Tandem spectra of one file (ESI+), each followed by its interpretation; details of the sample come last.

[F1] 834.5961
strong (>30%): 184.0728
medium (5-30%): 84.0452 [C4H6NO+] 86.0969 [C5H12N+] 110.0716 120.0802 [C8H10N+] 129.0979 159.0924 183.1472 185.0777 186.0827 215.1364 235.1152 238.1167 241.0866 [C15H13O3+] 242.1861 243.1343 [C9H24O5P+] 266.1620 278.1149 315.1222 327.2069 [C18H32O3P+] 353.1784 355.2002 [C19H32O4P+]
Annotation: PC 40:6, C48H84NO8P, [M+H]+; phosphatidylcholine by its class-specific fragments. RT 6.1 min.

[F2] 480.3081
strong (>30%): 339.2899 [C21H39O3+ (loss of C2H8NO4P)]
medium (5-30%): 95.0862 [C7H11+] 109.1025 [C8H13+] 155.0074 198.0531 308.2962 [C20H38NO+ (loss of C3H9O6P)] 340.2973
weak (<5%): 81.0685 [C6H9+] 85.0634 93.0656 97.0994 111.1147 121.1023 [C9H13+] 135.1167 139.1078 151.1481 153.1303 173.0220 216.0671 247.2177 265.2503 [C18H33O+] 309.2880
Annotation: Lipid: LPE 18:1 (C23H46NO7P, [M+H]+). RT 6.7 min.

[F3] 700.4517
strong (>30%): 184.0723
medium (5-30%): 146.9804 [C2H5NaO4P+] 185.0768 517.3846 641.3842 [C32H59NaO9P+ (loss of C3H9N)] 700.4514 [precursor]
weak (<5%): 518.3867 519.3956 642.3668
Annotation: The ion is C35H68NNaO9P+. Estimated probability 0.98. RT 8.7 min.

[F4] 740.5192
strong (>30%): 184.0723 599.4973 600.5036
medium (5-30%): 133.0995 149.1374 161.1021 185.0760 186.0782 239.2397 313.2762 330.2873 361.2785 369.3532 [C27H45+] 601.5130
weak (<5%): 86.0974 [C5H12N+] 156.0900 199.1507 314.3053 [C19H40NO2+] 341.3164 362.2820 370.3545 599.4286
Annotation: The ion is C41H75NO8P+. Class: Glycerophospholipids. Estimated probability 1.00. RT 9.2 min.

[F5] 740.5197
strong (>30%): 184.0740 313.2772 599.5029 [C39H67O4+ (loss of C2H8NO4P)] 600.5055
medium (5-30%): 91.0513 95.0856 [C7H11+] 117.0726 121.0995 125.0035 133.1005 [C10H13+] 177.1624 [C13H21+] 185.0746 203.1784 [C15H23+] 239.2266 314.2741 330.2730 331.2831 [C19H39O4+] 335.2219 [C20H31O4+] 361.2801 367.2804 369.3250 601.5213 [C39H69O4+ (loss of C2H6NO4P)]
Annotation: The ion is C41H75NO8P+. Estimated probability 1.00. RT 9.3 min.

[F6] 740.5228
strong (>30%): 184.0731 185.0728
medium (5-30%): 95.0759 108.0869 109.1030 117.0745 131.0856 [C10H11+] 133.0999 [C10H13+] 140.1444 [C9H18N+] 147.1068 149.1162 [C7H17O3+] 163.1434 184.0407 [C11H6NO2+] 203.1830 313.2717 [C19H37O3+] 314.2651 369.3627 370.3461 [C26H44N+] 599.4382 599.4927 600.5066 [C35H71NO4P+ (loss of C6H4O4)] 601.4915
Annotation: The ion is C41H75NO8P+. Estimated probability 0.96. RT 9.9 min.

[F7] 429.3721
strong (>30%): 149.0959 [C10H13O+] 165.0901 [C10H13O2+]
medium (5-30%): 95.0833 120.0886 121.0987 133.1022 [C10H13+] 135.0807 [C9H11O+] 135.1194 137.0938 150.1000 159.1153 [C12H15+] 163.1104 [C11H15O+] 173.1316 [C13H17+] 175.1141 177.0908 [C11H13O2+] 179.1025 191.1058 [C12H15O2+] 191.1389 203.0039 205.1223 [C13H17O2+] 206.1250 233.1529 [C15H21O2+ (loss of C14H28)]
Annotation: The ion is C29H49O2+. Class: Prenol lipids. Estimated probability 0.98. RT 10.4 min.
Chance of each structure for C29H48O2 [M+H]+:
Cc1c(C)c2c(c(C)c1O)CCC(C)(C=CCC(C)CCCC(C)CCCC(C)C)O2 0.26
other 0.74

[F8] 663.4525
strong (>30%): 495.2641 [C30H40O4P+ (loss of C12H24)] 551.3276 [C34H48O4P+ (loss of C8H16)]
medium (5-30%): 369.3466 383.1417 [C22H24O4P+] 439.2031 [C26H32O4P+] 440.2127 496.2715 497.2675 552.3316 607.3918 [C38H56O4P+ (loss of C4H8)] 608.3918 663.4554 [precursor]
weak (<5%): 135.1160 147.1176 175.1482 233.2480 295.2322 363.1708 495.1703 553.3282 660.5262
Annotation: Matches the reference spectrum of Tris(2,4-di-tert-butylphenyl)phosphate. Formula C42H63O4P, ion [M+H]+, structure CC(C)(C)c1ccc(OP(=O)(Oc2ccc(C(C)(C)C)cc2C(C)(C)C)Oc2ccc(C(C)(C)C)cc2C(C)(C)C)c(C(C)(C)C)c1. RT 11.8 min.

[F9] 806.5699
strong (>30%): 184.0730
medium (5-30%): 127.0982 185.0817 [C9H13O4+] 560.5077 749.5123 [C43H74O8P+ (loss of C3H7N)] 804.5518
Annotation: Lipid: PC 38:6 (C46H80NO8P, [M+H]+). Sum composition; the individual chains are not resolved. RT 12.0 min.

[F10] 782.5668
strong (>30%): 146.9825 [C2H5NaO4P+] 184.0736 599.5044 723.4916 [C39H73NaO8P+ (loss of C3H9N)] 782.5651 [precursor]
medium (5-30%): 109.1095 117.0634 125.0046 147.9827 233.2254 433.0854 577.5168 578.5372 579.5332 600.5071 721.5754 724.5032 779.5269
weak (<5%): 95.0865 [C7H11+] 601.5249
Annotation: The ion is C42H82NNaO8P+. Class: Glycerophospholipids. Estimated probability 0.97. RT 12.8 min.

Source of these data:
Organism or sample type: Mus musculus
MS platform: maXis
This injection: method: C18 reverse phase, ESI positive, maXis Impact HD; background: antibiotic treated (ampicillin, vancomycin, neomycin, metronidazole); material: blood; health: healthy; extract: methanol-water (7:3); treatment: gavage of phenylalanocholic, leucocholic and tyrosocholic acid mix
Title: Antibiotic Mice All Tissue
Keywords: Antibiotics, Bile Acids, Mice tissue
Repository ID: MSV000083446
